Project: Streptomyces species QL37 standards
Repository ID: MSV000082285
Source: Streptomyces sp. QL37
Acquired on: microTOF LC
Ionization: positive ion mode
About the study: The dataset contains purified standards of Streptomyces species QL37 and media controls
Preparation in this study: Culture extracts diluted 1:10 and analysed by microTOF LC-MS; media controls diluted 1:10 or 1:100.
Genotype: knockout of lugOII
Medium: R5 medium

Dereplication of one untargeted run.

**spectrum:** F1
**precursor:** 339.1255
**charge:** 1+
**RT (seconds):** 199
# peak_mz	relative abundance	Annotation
240.079	19
249.056	7	C16H9O3+
253.082	8
255.105	9
263.077	6
264.082	29
275.108	6	C19H15O2+
278.095	32
279.101	23	C18H15O3+
293.119	100	C19H17O3+
294.125	20
296.108	13
297.113	73	C18H17O4+
298.118	22
306.089	20
321.114	61	C20H17O4+
322.117	13
339.126	17	C20H19O5+ precursor
ID: Likely formula C20H18O5 ([M+H]+, ion C20H19O5+). Estimated probability 0.95.

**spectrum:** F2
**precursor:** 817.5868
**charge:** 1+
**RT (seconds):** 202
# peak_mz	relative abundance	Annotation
355.266	100	C24H35O2+
356.269	23
373.276	15	C24H37O3+
ID: Ion formula C48H81O10+; adduct and structure open. Class: Steroids and steroid derivatives. Estimated probability 1.00.
Possible structures for C24H40O5 [2M+H]+ (probability): 30% cholic acid, CC(CCC(=O)O)C1CCC2C3C(O)CC4CC(O)CCC4(C)C3CC(O)C12C; 70% not listed

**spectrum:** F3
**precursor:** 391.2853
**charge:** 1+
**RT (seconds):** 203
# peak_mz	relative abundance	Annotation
105.069	6	C8H9+
107.085	6	C8H11+
119.083	6
131.082	5
133.103	7
145.097	8
147.117	7	C11H15+
159.119	7
185.129	5
199.146	9	C15H19+
213.165	26	C16H21+
227.177	6	C17H23+
241.187	5
247.171	5	C16H23O2+
337.257	12
338.257	5
355.264	100	C24H35O2+
356.268	35
ID: Ion formula C24H39O4+; adduct and structure open. Class: Steroids and steroid derivatives. Estimated probability 1.00.

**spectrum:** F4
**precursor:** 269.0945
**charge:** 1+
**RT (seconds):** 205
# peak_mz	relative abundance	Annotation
154.066	6	C11H8N+
181.077	56	C12H9N2+
182.074	7
209.072	48	C13H9N2O+
210.073	7
227.082	100	C13H11N2O2+
228.086	10
255.079	6
ID: Likely formula C15H12N2O3 ([M+H]+, ion C15H13N2O3+). Class: Harmala alkaloids. Estimated probability 1.00.
Possible structures for C15H12N2O3 [M+H]+ (probability): 14% COC(=O)c1cc2c([nH]c3ccccc32)c(C(C)=O)n1; 9% COC(=O)c1cc2c([nH]c3ccccc32)c(C=CO)n1 (in silico); 6% COC(=O)c1nc(C=O)c2[nH]c3ccccc3c2c1C; 71% not listed

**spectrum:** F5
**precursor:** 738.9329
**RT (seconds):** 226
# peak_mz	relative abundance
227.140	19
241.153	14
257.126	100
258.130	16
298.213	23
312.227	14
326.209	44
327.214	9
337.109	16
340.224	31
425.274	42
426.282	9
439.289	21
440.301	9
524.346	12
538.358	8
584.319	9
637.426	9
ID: No annotation.

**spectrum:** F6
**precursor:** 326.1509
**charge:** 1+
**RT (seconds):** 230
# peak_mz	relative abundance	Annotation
95.080	6
167.059	10	C11H7N2+
168.063	7
185.071	34	C11H9N2O+
186.085	13	C7H12N3O3+
196.049	6	C11H6N3O+
208.074	6	C14H10NO+
213.067	15
214.072	6
231.108	6
249.011	6
262.134	14	C17H16N3+
269.110	5
280.146	100	C17H18N3O+
281.148	26
282.176	7
284.285	5
311.257	6
ID: Likely formula C18H19N3O3 ([M+H]+, ion C18H20N3O3+). Estimated probability 0.93.
Possible structures for C18H19N3O3 [M+H]+ (probability): 51% CC(C)CC(NC(=O)c1cc2c(cn1)[nH]c1ccccc12)C(=O)O; 7% CCC(C)C(NC(=O)c1cc2c(cn1)[nH]c1ccccc12)C(=O)O; 42% not listed

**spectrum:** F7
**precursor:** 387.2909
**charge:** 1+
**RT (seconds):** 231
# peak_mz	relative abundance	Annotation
95.079	10
131.081	15
133.097	11
135.116	11	C10H15+
147.121	19
159.112	12
185.126	11
199.150	22	C15H19+
209.128	12
211.141	11
213.165	22	C16H21+
239.178	18	C18H23+
254.203	12
305.084	18
319.244	16	C24H31+
337.253	24	C24H33O+
369.279	100	C25H37O2+
370.283	37
ID: Ion formula C25H39O3+; adduct and structure open. Estimated probability 0.98.

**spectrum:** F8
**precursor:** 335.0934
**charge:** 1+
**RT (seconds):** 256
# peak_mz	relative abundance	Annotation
172.052	6
261.094	12
264.079	16
271.081	6
274.063	6
277.077	5
289.086	14	C19H13O3+
290.090	5
291.096	5
292.074	76
293.077	13
299.073	5	C20H11O3+
307.098	100	C19H15O4+
308.103	36
317.086	12
320.071	19
321.077	5
335.092	67	C20H15O5+ precursor
ID: Ion formula C20H15O5+; adduct and structure open. Estimated probability 0.99.

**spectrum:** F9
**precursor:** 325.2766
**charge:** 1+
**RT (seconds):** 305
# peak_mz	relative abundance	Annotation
91.052	5
93.067	13
95.084	23	C7H11+
96.085	2
97.096	12
107.083	9
109.101	11	C8H13+
111.079	3	C7H11O+
119.083	2
121.101	16	C9H13+
123.115	2
125.094	3
135.116	10	C10H15+
233.234	4
234.234	2
251.238	4	C17H31O+
252.242	2
325.275	100	C20H37O3+ precursor
ID: Ion formula C20H37O3+; adduct and structure open. Estimated probability 0.93.

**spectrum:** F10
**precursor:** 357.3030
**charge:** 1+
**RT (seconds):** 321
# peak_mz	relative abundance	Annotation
91.051	8
93.067	24
95.083	70
97.097	22
107.083	29
109.099	48	C8H13+
110.103	6
121.101	49	C9H13+
123.116	11	C9H15+
135.117	40	C10H15+
149.132	19	C11H17+
163.147	8	C12H19+
247.243	63	C18H31+
248.247	10
265.253	69	C18H33O+
266.259	14
339.289	100	C21H39O3+
340.294	26
ID: Likely formula C21H40O4 ([M+H]+, ion C21H41O4+). Class: Glycerolipids. Estimated probability 0.95.

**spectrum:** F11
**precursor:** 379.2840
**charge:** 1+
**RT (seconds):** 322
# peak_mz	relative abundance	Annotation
95.087	8	C7H11+
108.055	4
109.098	6
117.055	19	C5H9O3+
121.027	5
121.088	4
150.985	4
225.219	5	C15H29O+
299.259	31	C18H35O3+
300.262	15
317.216	4
339.223	7
341.271	28	C20H37O4+
342.273	17
357.238	14
358.231	5
363.300	5
379.283	100	C21H40NaO4+ precursor
ID: Ion formula C21H40NaO4+; adduct and structure open. This ion alone may not settle the call. Estimated probability 0.93.

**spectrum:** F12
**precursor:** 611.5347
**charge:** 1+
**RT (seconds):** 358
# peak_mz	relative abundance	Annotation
115.085	100	C5H11N2O+
116.072	38	C5H10NO2+
133.097	8	C5H13N2O2+
309.291	8	C19H37N2O+
333.292	24	C21H37N2O+
334.295	8
351.301	74	C21H39N2O2+
352.291	68
353.292	14
357.311	26	C20H41N2O3+
365.318	8	C22H41N2O2+
366.312	7
369.313	65	C21H41N2O3+
370.307	16
383.324	7	C22H43N2O3+
387.324	16	C21H43N2O4+
609.440	13
611.537	19	C36H71N2O5+ precursor
ID: Likely formula C36H70N2O5 ([M+H]+, ion C36H71N2O5+). Estimated probability 0.96.
Possible structures for C36H70N2O5 [M+H]+ (probability): 8% CCCCCCCCCCCCCC(CC(=O)NC(CCCN)C(=O)O)OC(=O)CCCCCCCCCCCC(C)C (in silico); 3% CCCCCCCCCCCCCCC(=O)OC(CCCCCCCCCCCCC)CC(=O)NC(CCCN)C(=O)O (in silico); 3% CC(C)CCCCCCCCCCCC(=O)OC(CCCCCCCCCCC(C)C)CC(=O)NC(CCCN)C(=O)O (in silico); 86% not listed
